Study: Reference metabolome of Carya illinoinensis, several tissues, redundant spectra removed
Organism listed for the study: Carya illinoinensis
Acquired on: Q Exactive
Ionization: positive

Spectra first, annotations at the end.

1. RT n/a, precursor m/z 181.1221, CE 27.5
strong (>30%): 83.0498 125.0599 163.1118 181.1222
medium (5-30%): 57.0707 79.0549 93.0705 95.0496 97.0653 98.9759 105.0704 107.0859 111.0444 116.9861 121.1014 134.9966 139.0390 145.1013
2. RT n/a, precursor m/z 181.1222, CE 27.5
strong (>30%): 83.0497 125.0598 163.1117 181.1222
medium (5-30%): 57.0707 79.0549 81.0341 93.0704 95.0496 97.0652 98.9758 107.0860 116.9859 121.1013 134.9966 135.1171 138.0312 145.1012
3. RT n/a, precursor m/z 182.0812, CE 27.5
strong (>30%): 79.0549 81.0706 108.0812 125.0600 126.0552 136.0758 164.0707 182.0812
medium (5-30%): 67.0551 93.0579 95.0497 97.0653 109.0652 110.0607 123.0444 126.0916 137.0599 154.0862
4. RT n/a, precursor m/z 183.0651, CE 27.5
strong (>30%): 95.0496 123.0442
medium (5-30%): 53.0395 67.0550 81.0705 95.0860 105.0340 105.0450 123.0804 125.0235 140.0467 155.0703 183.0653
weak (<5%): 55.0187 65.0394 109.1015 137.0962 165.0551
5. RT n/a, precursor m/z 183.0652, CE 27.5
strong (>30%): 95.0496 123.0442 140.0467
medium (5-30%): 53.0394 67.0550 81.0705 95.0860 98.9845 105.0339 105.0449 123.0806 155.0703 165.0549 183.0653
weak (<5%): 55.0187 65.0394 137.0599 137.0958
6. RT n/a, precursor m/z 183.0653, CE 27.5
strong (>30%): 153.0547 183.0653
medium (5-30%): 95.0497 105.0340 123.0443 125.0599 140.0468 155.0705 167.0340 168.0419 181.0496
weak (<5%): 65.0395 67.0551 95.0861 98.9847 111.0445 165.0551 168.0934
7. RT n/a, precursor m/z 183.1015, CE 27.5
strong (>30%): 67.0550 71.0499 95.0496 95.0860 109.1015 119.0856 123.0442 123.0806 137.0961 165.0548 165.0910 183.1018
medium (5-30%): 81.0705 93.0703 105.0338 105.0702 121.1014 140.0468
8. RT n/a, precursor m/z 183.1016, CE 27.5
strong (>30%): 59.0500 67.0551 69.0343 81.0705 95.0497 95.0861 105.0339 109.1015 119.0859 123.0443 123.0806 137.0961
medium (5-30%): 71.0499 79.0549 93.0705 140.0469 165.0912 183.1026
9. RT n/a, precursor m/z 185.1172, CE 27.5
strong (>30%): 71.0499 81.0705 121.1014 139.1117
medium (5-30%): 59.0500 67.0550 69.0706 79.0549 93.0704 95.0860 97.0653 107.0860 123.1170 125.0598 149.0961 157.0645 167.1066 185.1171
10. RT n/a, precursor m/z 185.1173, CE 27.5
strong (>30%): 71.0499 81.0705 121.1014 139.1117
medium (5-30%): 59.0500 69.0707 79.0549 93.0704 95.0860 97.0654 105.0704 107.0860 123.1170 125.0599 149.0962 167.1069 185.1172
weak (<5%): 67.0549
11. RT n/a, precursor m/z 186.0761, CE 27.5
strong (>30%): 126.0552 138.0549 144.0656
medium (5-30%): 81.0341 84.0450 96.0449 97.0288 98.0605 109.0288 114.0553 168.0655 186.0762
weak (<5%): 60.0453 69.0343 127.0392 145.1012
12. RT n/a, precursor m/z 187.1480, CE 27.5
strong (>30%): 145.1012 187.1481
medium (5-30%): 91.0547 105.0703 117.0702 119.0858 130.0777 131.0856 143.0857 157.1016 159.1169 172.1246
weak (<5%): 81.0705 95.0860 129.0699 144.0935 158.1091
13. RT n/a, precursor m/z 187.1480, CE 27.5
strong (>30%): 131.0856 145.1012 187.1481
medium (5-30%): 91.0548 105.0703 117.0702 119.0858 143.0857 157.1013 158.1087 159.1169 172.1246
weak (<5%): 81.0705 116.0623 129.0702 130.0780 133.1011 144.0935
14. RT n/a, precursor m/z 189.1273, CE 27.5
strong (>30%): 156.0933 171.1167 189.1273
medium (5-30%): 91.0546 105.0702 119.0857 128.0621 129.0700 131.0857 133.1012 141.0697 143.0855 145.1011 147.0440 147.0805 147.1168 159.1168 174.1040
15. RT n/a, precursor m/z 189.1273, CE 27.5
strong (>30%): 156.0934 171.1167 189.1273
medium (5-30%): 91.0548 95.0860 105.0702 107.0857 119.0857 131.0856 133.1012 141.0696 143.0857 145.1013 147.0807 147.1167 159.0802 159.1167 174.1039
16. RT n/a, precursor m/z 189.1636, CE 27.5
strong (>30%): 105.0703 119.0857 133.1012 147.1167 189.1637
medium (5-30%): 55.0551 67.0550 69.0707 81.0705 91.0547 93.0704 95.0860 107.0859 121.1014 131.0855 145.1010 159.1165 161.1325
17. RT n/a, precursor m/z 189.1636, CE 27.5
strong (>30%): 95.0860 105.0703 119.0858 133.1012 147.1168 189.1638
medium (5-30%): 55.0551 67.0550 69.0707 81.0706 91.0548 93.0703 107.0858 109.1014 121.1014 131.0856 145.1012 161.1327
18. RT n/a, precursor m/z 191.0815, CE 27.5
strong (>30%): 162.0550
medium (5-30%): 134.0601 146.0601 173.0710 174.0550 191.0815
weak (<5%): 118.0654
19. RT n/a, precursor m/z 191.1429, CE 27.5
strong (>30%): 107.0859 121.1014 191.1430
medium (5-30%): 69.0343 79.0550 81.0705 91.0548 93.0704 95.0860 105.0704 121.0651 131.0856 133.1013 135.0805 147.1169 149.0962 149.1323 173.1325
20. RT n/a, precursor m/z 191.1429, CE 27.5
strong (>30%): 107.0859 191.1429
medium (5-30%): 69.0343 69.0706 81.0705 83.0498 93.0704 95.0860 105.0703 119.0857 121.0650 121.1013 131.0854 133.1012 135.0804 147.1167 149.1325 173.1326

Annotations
1 (181.1221): Likely formula C11H16O2 ([M+H]+, ion C11H17O2+).
Fragment ions: 181.1222 = C11H17O2+ (precursor) | 163.1118 = C11H15O+ (loss of H2O) | 145.1013 = C11H13+ (loss of 2 H2O) | 125.0599 = C7H9O2+ (loss of C4H8) | 121.1014 = C9H13+ (loss of C2H4O2) | 111.0444 = C6H7O2+ (loss of C5H10) | 107.0859 = C8H11+ (loss of C3H6O2) | 105.0704 = C8H9+ (loss of C3H8O2) | 97.0653 = C6H9O+ (loss of C5H8O) | 95.0496 = C6H7O+ (loss of C5H10O) | 93.0705 = C7H9+ (loss of C4H8O2) | 83.0498 = C5H7O+ (loss of C6H10O) | 79.0549 = C6H7+ | 57.0707 = C4H9+
2 (181.1222): Likely formula C11H16O2 ([M+H]+, ion C11H17O2+).
Fragment ions: 181.1222 = C11H17O2+ (precursor) | 163.1117 = C11H15O+ (loss of H2O) | 145.1012 = C11H13+ (loss of 2 H2O) | 135.1171 = C10H15+ (loss of CH2O2) | 125.0598 = C7H9O2+ (loss of C4H8) | 121.1013 = C9H13+ (loss of C2H4O2) | 107.0860 = C8H11+ (loss of C3H6O2) | 97.0652 = C6H9O+ (loss of C5H8O) | 95.0496 = C6H7O+ (loss of C5H10O) | 93.0704 = C7H9+ (loss of C4H8O2) | 83.0497 = C5H7O+ (loss of C6H10O) | 81.0341 = C5H5O+ | 79.0549 = C6H7+ | 57.0707 = C4H9+
3 (182.0812): Likely formula C9H11NO3 ([M+H]+, ion C9H12NO3+).
Fragment ions: 182.0812 = C9H12NO3+ (precursor) | 164.0707 = C9H10NO2+ (loss of H2O) | 154.0862 = C8H12NO2+ (loss of CO) | 137.0599 = C8H9O2+ (loss of CH3NO) | 136.0758 = C8H10NO+ (loss of CH2O2) | 126.0916 = C7H12NO+ (loss of C2O2) | 126.0552 = C6H8NO2+ (loss of C3H4O) | 125.0600 = C7H9O2+ (loss of C2H3NO) | 123.0444 = C7H7O2+ (loss of C2H5NO) | 110.0607 = C6H8NO+ (loss of C3H4O2) | 109.0652 = C7H9O+ (loss of C2H3NO2) | 108.0812 = C7H10N+ (loss of C2H2O3) | 97.0653 = C6H9O+ (loss of C3H3NO2) | 95.0497 = C6H7O+ (loss of C3H5NO2) | 81.0706 = C6H9+ | 79.0549 = C6H7+ | 67.0551 = C5H7+
4 (183.0651): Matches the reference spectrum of Syringaldehyde. Formula C9H10O4, ion [M+H]+, structure COc1cc(C=O)cc(OC)c1O.
Fragment ions: 183.0653 = C9H11O4+ (precursor) | 155.0703 = C8H11O3+ (loss of CO) | 140.0467 = C7H8O3+• | 125.0235 = C6H5O3+ (loss of C3H6O) | 123.0442 = C7H7O2+ (loss of C2H4O2) | 95.0496 = C6H7O+ (loss of C3H4O3) | 67.0550 = C5H7+ | 65.0394 = C5H5+ | 55.0187 = C3H3O+ | 53.0395 = C4H5+
5 (183.0652): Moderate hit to Syringaldehyde, COc1cc(C=O)cc(OC)c1O; C9H10O4 as [M+H]+. The formula is firmer than the structure.
Fragment ions: 183.0653 = C9H11O4+ (precursor) | 155.0703 = C8H11O3+ (loss of CO) | 140.0467 = C7H8O3+• | 123.0442 = C7H7O2+ (loss of C2H4O2) | 95.0496 = C6H7O+ (loss of C3H4O3) | 67.0550 = C5H7+ | 65.0394 = C5H5+ | 55.0187 = C3H3O+ | 53.0394 = C4H5+
6 (183.0653): Likely formula C9H10O4 ([M+H]+, ion C9H11O4+).
Fragment ions: 183.0653 = C9H11O4+ (precursor) | 168.0419 = C8H8O4+• | 167.0340 = C8H7O4+ (loss of CH4) | 165.0551 = C9H9O3+ (loss of H2O) | 155.0705 = C8H11O3+ (loss of CO) | 153.0547 = C8H9O3+ (loss of CH2O) | 125.0599 = C7H9O2+ (loss of C2H2O2) | 123.0443 = C7H7O2+ (loss of C2H4O2) | 105.0340 = C7H5O+ (loss of C2H6O3) | 95.0497 = C6H7O+ (loss of C3H4O3) | 67.0551 = C5H7+ | 65.0395 = C5H5+
Ranked candidates for C9H10O4 [M+H]+: 2-hydroxy-4,6-dimethoxybenzaldehyde, COc1cc(O)c(C=O)c(OC)c1, p=24% | 4-Hydroxy-2,6-dimethoxybenzaldehyde, COc1cc(O)cc(OC)c1C=O, p=4% | not listed, p=72%
7 (183.1015): Ion formula C10H15O3+; adduct and structure open.
Fragment ions: 183.1018 = C10H15O3+ (precursor) | 165.0910 = C10H13O2+ (loss of H2O) | 140.0468 = C7H8O3+• | 137.0961 = C9H13O+ (loss of CH2O2) | 123.0806 = C8H11O+ (loss of C2H4O2) | 123.0442 = C7H7O2+ (loss of C3H8O) | 121.1014 = C9H13+ (loss of CH2O3) | 119.0856 = C9H11+ (loss of CH2O2 + H2O) | 109.1015 = C8H13+ (loss of C2H2O3) | 105.0702 = C8H9+ (loss of C2H6O3) | 105.0338 = C7H5O+ (loss of C3H10O2) | 95.0860 = C7H11+ (loss of C3H4O3) | 95.0496 = C6H7O+ (loss of C4H8O2) | 93.0703 = C7H9+ (loss of C3H6O3) | 81.0705 = C6H9+ | 71.0499 = C4H7O+ | 67.0550 = C5H7+
8 (183.1016): Ion formula C10H15O3+; adduct and structure open.
Fragment ions: 183.1026 = C10H15O3+ (precursor) | 165.0912 = C10H13O2+ (loss of H2O) | 140.0469 = C7H8O3+• | 137.0961 = C9H13O+ (loss of CH2O2) | 123.0806 = C8H11O+ (loss of C2H4O2) | 123.0443 = C7H7O2+ (loss of C3H8O) | 119.0859 = C9H11+ (loss of CH2O2 + H2O) | 109.1015 = C8H13+ (loss of C2H2O3) | 105.0339 = C7H5O+ (loss of C3H10O2) | 95.0861 = C7H11+ (loss of C3H4O3) | 95.0497 = C6H7O+ (loss of C4H8O2) | 93.0705 = C7H9+ (loss of C3H6O3) | 81.0705 = C6H9+ | 79.0549 = C6H7+ | 71.0499 = C4H7O+ | 69.0343 = C4H5O+ | 67.0551 = C5H7+ | 59.0500 = C3H7O+
9 (185.1172): Likely formula C10H16O3 ([M+H]+, ion C10H17O3+).
Fragment ions: 185.1171 = C10H17O3+ (precursor) | 167.1066 = C10H15O2+ (loss of H2O) | 149.0961 = C10H13O+ (loss of 2 H2O) | 139.1117 = C9H15O+ (loss of CH2O2) | 125.0598 = C7H9O2+ (loss of C3H8O) | 123.1170 = C9H15+ (loss of CH2O3) | 121.1014 = C9H13+ (loss of CH2O2 + H2O) | 107.0860 = C8H11+ (loss of C2H6O3) | 97.0653 = C6H9O+ (loss of C4H8O2) | 95.0860 = C7H11+ (loss of C3H6O3) | 93.0704 = C7H9+ (loss of C3H8O3) | 81.0705 = C6H9+ | 79.0549 = C6H7+ | 71.0499 = C4H7O+ | 69.0706 = C5H9+ | 67.0550 = C5H7+ | 59.0500 = C3H7O+
10 (185.1173): Likely formula C10H16O3 ([M+H]+, ion C10H17O3+).
Fragment ions: 185.1172 = C10H17O3+ (precursor) | 167.1069 = C10H15O2+ (loss of H2O) | 149.0962 = C10H13O+ (loss of 2 H2O) | 139.1117 = C9H15O+ (loss of CH2O2) | 125.0599 = C7H9O2+ (loss of C3H8O) | 123.1170 = C9H15+ (loss of CH2O3) | 121.1014 = C9H13+ (loss of CH2O2 + H2O) | 107.0860 = C8H11+ (loss of C2H6O3) | 105.0704 = C8H9+ (loss of C2H8O3) | 97.0654 = C6H9O+ (loss of C4H8O2) | 95.0860 = C7H11+ (loss of C3H6O3) | 93.0704 = C7H9+ (loss of C3H8O3) | 81.0705 = C6H9+ | 79.0549 = C6H7+ | 71.0499 = C4H7O+ | 69.0707 = C5H9+ | 67.0549 = C5H7+ | 59.0500 = C3H7O+
11 (186.0761): Ion formula C8H12NO4+; adduct and structure open.
Fragment ions: 186.0762 = C8H12NO4+ (precursor) | 168.0655 = C8H10NO3+ (loss of H2O) | 144.0656 = C6H10NO3+ (loss of C2H2O) | 138.0549 = C7H8NO2+ (loss of CH4O2) | 127.0392 = C6H7O3+ (loss of C2H5NO) | 126.0552 = C6H8NO2+ (loss of C2H4O2) | 114.0553 = C5H8NO2+ (loss of C3H4O2) | 109.0288 = C6H5O2+ (loss of C2H7NO2) | 98.0605 = C5H8NO+ (loss of C3H4O3) | 97.0288 = C5H5O2+ (loss of C3H7NO2) | 96.0449 = C5H6NO+ (loss of C3H6O3) | 84.0450 = C4H6NO+ | 81.0341 = C5H5O+ | 69.0343 = C4H5O+
Ranked candidates: N-acetylglucosamine, CC(=O)NC1C(O)OC(CO)C(O)C1O as [M+H-2H2O]+, p=30% | N-Acetyl-D-Mannosamine, CC(=O)NC(C=O)C(O)C(O)C(O)CO as [M+H-2H2O]+, p=13% | CC(=O)NC1C2OCC(O2)C(O)C1O as [M+H-H2O]+, p=9% | 2-Acetamidoglucal, CC(=O)NC1=COC(CO)C(O)C1O as [M+H-H2O]+, p=8% | CC(=O)NC1=CC(O)C(CO)OC1O as [M+H-H2O]+, p=6% | not listed, p=34%
12 (187.1480): Ion formula C14H19+; adduct and structure open.
Fragment ions: 187.1481 = C14H19+ (precursor) | 159.1169 = C12H15+ (loss of C2H4) | 157.1016 = C12H13+ (loss of C2H6) | 145.1012 = C11H13+ (loss of C3H6) | 143.0857 = C11H11+ (loss of C3H8) | 131.0856 = C10H11+ (loss of C4H8) | 119.0858 = C9H11+ (loss of C5H8) | 117.0702 = C9H9+ (loss of C5H10) | 105.0703 = C8H9+ (loss of C6H10) | 95.0860 = C7H11+ (loss of C7H8) | 91.0547 = C7H7+ (loss of C7H12) | 81.0705 = C6H9+
13 (187.1480): Ion formula C14H19+; adduct and structure open.
Fragment ions: 187.1481 = C14H19+ (precursor) | 172.1246 = C13H16+• | 159.1169 = C12H15+ (loss of C2H4) | 157.1013 = C12H13+ (loss of C2H6) | 145.1012 = C11H13+ (loss of C3H6) | 143.0857 = C11H11+ (loss of C3H8) | 131.0856 = C10H11+ (loss of C4H8) | 129.0702 = C10H9+ (loss of C4H10) | 119.0858 = C9H11+ (loss of C5H8) | 117.0702 = C9H9+ (loss of C5H10) | 105.0703 = C8H9+ (loss of C6H10) | 91.0548 = C7H7+ (loss of C7H12) | 81.0705 = C6H9+
14 (189.1273): Ion formula C13H17O+; adduct and structure open.
Fragment ions: 189.1273 = C13H17O+ (precursor) | 174.1040 = C12H14O+• | 171.1167 = C13H15+ (loss of H2O) | 159.1168 = C12H15+ (loss of CH2O) | 156.0933 = C12H12+• | 147.1168 = C11H15+ (loss of C2H2O) | 147.0805 = C10H11O+ (loss of C3H6) | 145.1011 = C11H13+ (loss of C2H4O) | 143.0855 = C11H11+ (loss of C2H6O) | 141.0697 = C11H9+ (loss of C2H8O) | 133.1012 = C10H13+ (loss of C3H4O) | 131.0857 = C10H11+ (loss of C3H6O) | 129.0700 = C10H9+ (loss of C3H8O) | 128.0621 = C10H8+• | 119.0857 = C9H11+ (loss of C4H6O) | 105.0702 = C8H9+ (loss of C5H8O) | 91.0546 = C7H7+ (loss of C6H10O)
15 (189.1273): Ion formula C13H17O+; adduct and structure open.
Fragment ions: 189.1273 = C13H17O+ (precursor) | 174.1039 = C12H14O+• | 171.1167 = C13H15+ (loss of H2O) | 159.1167 = C12H15+ (loss of CH2O) | 159.0802 = C11H11O+ (loss of C2H6) | 156.0934 = C12H12+• | 147.1167 = C11H15+ (loss of C2H2O) | 147.0807 = C10H11O+ (loss of C3H6) | 145.1013 = C11H13+ (loss of C2H4O) | 143.0857 = C11H11+ (loss of C2H6O) | 141.0696 = C11H9+ (loss of C2H8O) | 133.1012 = C10H13+ (loss of C3H4O) | 131.0856 = C10H11+ (loss of C3H6O) | 119.0857 = C9H11+ (loss of C4H6O) | 107.0857 = C8H11+ (loss of C5H6O) | 105.0702 = C8H9+ (loss of C5H8O) | 95.0860 = C7H11+ (loss of C6H6O) | 91.0548 = C7H7+ (loss of C6H10O)
16 (189.1636): Ion formula C14H21+; adduct and structure open.
Fragment ions: 189.1637 = C14H21+ (precursor) | 161.1325 = C12H17+ (loss of C2H4) | 159.1165 = C12H15+ (loss of C2H6) | 147.1167 = C11H15+ (loss of C3H6) | 145.1010 = C11H13+ (loss of C3H8) | 133.1012 = C10H13+ (loss of C4H8) | 131.0855 = C10H11+ (loss of C4H10) | 121.1014 = C9H13+ (loss of C5H8) | 119.0857 = C9H11+ (loss of C5H10) | 107.0859 = C8H11+ (loss of C6H10) | 105.0703 = C8H9+ (loss of C6H12) | 95.0860 = C7H11+ (loss of C7H10) | 93.0704 = C7H9+ (loss of C7H12) | 91.0547 = C7H7+ (loss of C7H14) | 81.0705 = C6H9+ | 69.0707 = C5H9+ | 67.0550 = C5H7+ | 55.0551 = C4H7+
17 (189.1636): Ion formula C14H21+; adduct and structure open.
Fragment ions: 189.1638 = C14H21+ (precursor) | 161.1327 = C12H17+ (loss of C2H4) | 147.1168 = C11H15+ (loss of C3H6) | 145.1012 = C11H13+ (loss of C3H8) | 133.1012 = C10H13+ (loss of C4H8) | 131.0856 = C10H11+ (loss of C4H10) | 121.1014 = C9H13+ (loss of C5H8) | 119.0858 = C9H11+ (loss of C5H10) | 109.1014 = C8H13+ (loss of C6H8) | 107.0858 = C8H11+ (loss of C6H10) | 105.0703 = C8H9+ (loss of C6H12) | 95.0860 = C7H11+ (loss of C7H10) | 93.0703 = C7H9+ (loss of C7H12) | 91.0548 = C7H7+ (loss of C7H14) | 81.0706 = C6H9+ | 69.0707 = C5H9+ | 67.0550 = C5H7+ | 55.0551 = C4H7+
18 (191.0815): Likely formula C10H10N2O2 ([M+H]+, ion C10H11N2O2+).
Fragment ions: 191.0815 = C10H11N2O2+ (precursor) | 174.0550 = C10H8NO2+ (loss of NH3) | 173.0710 = C10H9N2O+ (loss of H2O) | 162.0550 = C9H8NO2+ (loss of CH3N) | 146.0601 = C9H8NO+ (loss of CH3NO) | 134.0601 = C8H8NO+ (loss of C2H3NO) | 118.0654 = C8H8N+ (loss of C2H3NO2)
19 (191.1429): Ion formula C13H19O+; adduct and structure open.
Fragment ions: 191.1430 = C13H19O+ (precursor) | 173.1325 = C13H17+ (loss of H2O) | 149.1323 = C11H17+ (loss of C2H2O) | 149.0962 = C10H13O+ (loss of C3H6) | 147.1169 = C11H15+ (loss of C2H4O) | 135.0805 = C9H11O+ (loss of C4H8) | 133.1013 = C10H13+ (loss of C3H6O) | 131.0856 = C10H11+ (loss of C3H8O) | 121.1014 = C9H13+ (loss of C4H6O) | 121.0651 = C8H9O+ (loss of C5H10) | 107.0859 = C8H11+ (loss of C5H8O) | 105.0704 = C8H9+ (loss of C5H10O) | 95.0860 = C7H11+ (loss of C6H8O) | 93.0704 = C7H9+ (loss of C6H10O) | 91.0548 = C7H7+ | 81.0705 = C6H9+ | 79.0550 = C6H7+ | 69.0343 = C4H5O+
20 (191.1429): Ion formula C13H19O+; adduct and structure open.
Fragment ions: 191.1429 = C13H19O+ (precursor) | 173.1326 = C13H17+ (loss of H2O) | 149.1325 = C11H17+ (loss of C2H2O) | 147.1167 = C11H15+ (loss of C2H4O) | 135.0804 = C9H11O+ (loss of C4H8) | 133.1012 = C10H13+ (loss of C3H6O) | 131.0854 = C10H11+ (loss of C3H8O) | 121.1013 = C9H13+ (loss of C4H6O) | 121.0650 = C8H9O+ (loss of C5H10) | 119.0857 = C9H11+ (loss of C4H8O) | 107.0859 = C8H11+ (loss of C5H8O) | 105.0703 = C8H9+ (loss of C5H10O) | 95.0860 = C7H11+ (loss of C6H8O) | 93.0704 = C7H9+ (loss of C6H10O) | 83.0498 = C5H7O+ | 81.0705 = C6H9+ | 69.0706 = C5H9+ | 69.0343 = C4H5O+
